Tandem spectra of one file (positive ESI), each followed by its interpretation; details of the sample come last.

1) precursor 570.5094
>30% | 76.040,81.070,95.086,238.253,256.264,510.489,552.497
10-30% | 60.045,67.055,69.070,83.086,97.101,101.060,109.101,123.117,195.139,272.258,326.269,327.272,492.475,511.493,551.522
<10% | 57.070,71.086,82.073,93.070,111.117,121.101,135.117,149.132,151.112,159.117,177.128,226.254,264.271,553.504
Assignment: The ion is C34H68NO5+. RT = 7.4 min.
Assigned peaks: 552.497 C34H66NO4+ (loss of H2O); 510.489 C32H64NO3+ (loss of C2H4O2); 492.475 C32H62NO2+ (loss of C2H6O3); 326.269 C19H36NO3+; 272.258 C16H34NO2+; 256.264 C16H34NO+; 238.253 C16H32N+; 226.254 C15H32N+; 195.139 C12H19O2+; 177.128 C12H17O+; 159.117 C12H15+; 151.112 C10H15O+; 149.132 C11H17+; 135.117 C10H15+; 123.117 C9H15+; 111.117 C8H15+; 109.101 C8H13+; 101.060 C5H9O2+; 97.101 C7H13+; 95.086 C7H11+; 93.070 C7H9+; 83.086 C6H11+; 81.070 C6H9+; 76.040 C2H6NO2+; 71.086 C5H11+; 69.070 C5H9+; 67.055 C5H7+; 60.045 C2H6NO+; 57.070 C4H9+

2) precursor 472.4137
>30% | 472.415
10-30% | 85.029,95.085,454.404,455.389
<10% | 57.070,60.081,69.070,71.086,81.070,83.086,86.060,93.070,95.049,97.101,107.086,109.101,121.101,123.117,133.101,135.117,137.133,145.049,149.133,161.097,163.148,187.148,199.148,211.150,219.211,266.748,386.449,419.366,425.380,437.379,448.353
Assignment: The ion is best explained as C31H54NO2+. RT = 7.4 min.
Assigned peaks: 472.415 C31H54NO2+ (precursor); 455.389 C31H51O2+ (loss of NH3); 454.404 C31H52NO+ (loss of H2O); 437.379 C31H49O+ (loss of H2O + NH3); 425.380 C30H49O+ (loss of CH5NO); 419.366 C31H47+ (loss of 2 H2O + NH3); 219.211 C16H27+; 199.148 C15H19+; 187.148 C14H19+; 163.148 C12H19+; 161.097 C11H13O+; 149.133 C11H17+; 137.133 C10H17+; 135.117 C10H15+; 123.117 C9H15+; 109.101 C8H13+; 107.086 C8H11+; 97.101 C7H13+; 95.085 C7H11+; 95.049 C6H7O+; 93.070 C7H9+; 86.060 C4H8NO+; 85.029 C4H5O2+; 83.086 C6H11+; 81.070 C6H9+; 71.086 C5H11+; 69.070 C5H9+; 60.081 C3H10N+; 57.070 C4H9+

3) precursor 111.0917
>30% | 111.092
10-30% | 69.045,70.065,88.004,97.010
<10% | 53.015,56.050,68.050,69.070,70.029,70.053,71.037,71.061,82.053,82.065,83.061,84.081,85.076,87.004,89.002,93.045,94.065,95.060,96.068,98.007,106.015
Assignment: The ion is C6H11N2+. RT = 7.5 min.
Assigned peaks: 111.092 C6H11N2+ (precursor); 95.060 C5H7N2+ (loss of CH4); 94.065 C6H8N+ (loss of NH3); 85.076 C4H9N2+ (loss of C2H2); 84.081 C5H10N+ (loss of HCN); 83.061 C4H7N2+ (loss of C2H4); 71.061 C3H7N2+ (loss of C3H4); 70.065 C4H8N+ (loss of C2H3N); 69.045 C3H5N2+ (loss of C3H6); 68.050 C4H6N+ (loss of C2H5N); 56.050 C3H6N+ (loss of C3H5N)

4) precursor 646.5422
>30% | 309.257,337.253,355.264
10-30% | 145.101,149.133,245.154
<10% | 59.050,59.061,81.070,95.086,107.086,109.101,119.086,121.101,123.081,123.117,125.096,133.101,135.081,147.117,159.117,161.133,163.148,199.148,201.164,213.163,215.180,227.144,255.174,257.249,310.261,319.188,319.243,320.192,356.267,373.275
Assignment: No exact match. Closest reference: *OC1CCC2(C)C(CCC3C2CC(=O)C2(C)C(C(C)CCC(=O)O)CCC32)C1 with * = one 18:1 acyl chain ([M+NH4]+ 672.5562), shifted by -26.0157 (-C2H2). That gives C40H68O5 ([M+NH4]+). Reads as C2H2 fewer. RT = 7.6 min.
Assigned peaks: 373.275 C24H37O3+; 355.264 C24H35O2+; 337.253 C24H33O+; 319.243 C24H31+; 309.257 C23H33+; 255.174 C18H23O+; 245.154 C16H21O2+; 227.144 C16H19O+; 215.180 C16H23+; 213.163 C16H21+; 201.164 C15H21+; 199.148 C15H19+; 163.148 C12H19+; 161.133 C12H17+; 159.117 C12H15+; 149.133 C11H17+; 147.117 C11H15+; 145.101 C11H13+; 135.081 C9H11O+; 125.096 C8H13O+; 123.117 C9H15+; 123.081 C8H11O+; 119.086 C9H11+; 109.101 C8H13+; 107.086 C8H11+; 95.086 C7H11+; 81.070 C6H9+

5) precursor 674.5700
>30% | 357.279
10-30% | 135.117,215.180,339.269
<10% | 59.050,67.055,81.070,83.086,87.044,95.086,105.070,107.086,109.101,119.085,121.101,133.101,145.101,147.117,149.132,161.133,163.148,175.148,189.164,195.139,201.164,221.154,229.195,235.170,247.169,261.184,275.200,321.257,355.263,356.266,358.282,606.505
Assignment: Ion C42H76NO5+, likely [M+NH4]+ of C42H72O5; structure open. RT = 7.7 min.
Structure candidates for C42H72O5 [M+NH4]+, most likely first: CCCCCCCCC=CCCCCCCCC(=O)OC1CC2CC(O)CCC2(C)C2CCC3(C)C(C(C)CCC(=O)O)CCC3C12 (13%); CCCCCCCCC=CCCCCCCCC(=O)OC1CCC2(C)C(C1)CC(O)C1C2CCC2(C)C(C(C)CCC(=O)O)CCC12 (in silico) (6%); not listed (81%)
Assigned peaks: 357.279 C24H37O2+; 339.269 C24H35O+; 321.257 C24H33+; 275.200 C18H27O2+; 261.184 C17H25O2+; 247.169 C16H23O2+; 229.195 C17H25+; 221.154 C14H21O2+; 215.180 C16H23+; 201.164 C15H21+; 195.139 C12H19O2+; 189.164 C14H21+; 175.148 C13H19+; 163.148 C12H19+; 161.133 C12H17+; 149.132 C11H17+; 147.117 C11H15+; 145.101 C11H13+; 135.117 C10H15+; 109.101 C8H13+; 107.086 C8H11+; 95.086 C7H11+; 87.044 C4H7O2+; 81.070 C6H9+; 59.050 C3H7O+

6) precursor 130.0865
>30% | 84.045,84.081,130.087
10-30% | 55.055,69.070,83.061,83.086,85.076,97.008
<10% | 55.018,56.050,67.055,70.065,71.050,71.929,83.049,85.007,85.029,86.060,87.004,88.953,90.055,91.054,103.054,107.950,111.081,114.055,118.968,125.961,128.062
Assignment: Ion C6H12NO2+, likely [M+H]+ of C6H11NO2; structure open. RT = 8.6 min.
Structure candidates for C6H11NO2 [M+H]+, most likely first: cycloleucine, NC1(C(=O)O)CCCC1 (8%); Pipecolic acid, O=C(O)C1CCCCN1 (4%); not listed (88%)
Assigned peaks: 130.087 C6H12NO2+ (precursor); 90.055 C3H8NO2+ (loss of C3H4); 86.060 C4H8NO+ (loss of C2H4O); 85.029 C4H5O2+ (loss of C2H7N); 84.081 C5H10N+ (loss of CH2O2); 84.045 C4H6NO+ (loss of C2H6O); 83.049 C5H7O+ (loss of CH5NO); 71.050 C4H7O+ (loss of C2H5NO); 70.065 C4H8N+ (loss of C2H4O2); 69.070 C5H9+ (loss of CH3NO2); 56.050 C3H6N+ (loss of C3H6O2); 55.055 C4H7+ (loss of C2H5NO2)

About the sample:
Instrument: Q Exactive
Run type: blank
Method: C18 positive ESI, Q Exactive
Title: Amerindians UrbanizationGradient
Repository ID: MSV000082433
